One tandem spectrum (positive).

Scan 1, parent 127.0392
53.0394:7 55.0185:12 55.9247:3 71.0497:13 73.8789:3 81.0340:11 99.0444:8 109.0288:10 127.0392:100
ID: Composition C6H7O3+; not identified further. Confidence 1.00. Retention time: 2.5 min.
Peak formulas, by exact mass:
  m/z 127.0392 precursor
  m/z 109.0288 C6H5O2+
  m/z 99.0444 C5H7O2+
  m/z 81.0340 C5H5O+
  m/z 71.0497 C4H7O+
  m/z 55.0185 C3H3O+
  m/z 53.0394 C4H5+

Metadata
Organisms in the study include: Botrytis cinerea, Bacillus subtilis
Instrument: Q Exactive HF
Method: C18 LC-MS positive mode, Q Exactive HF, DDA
Project: Botrytis-Bacillus - Interaction
Keywords: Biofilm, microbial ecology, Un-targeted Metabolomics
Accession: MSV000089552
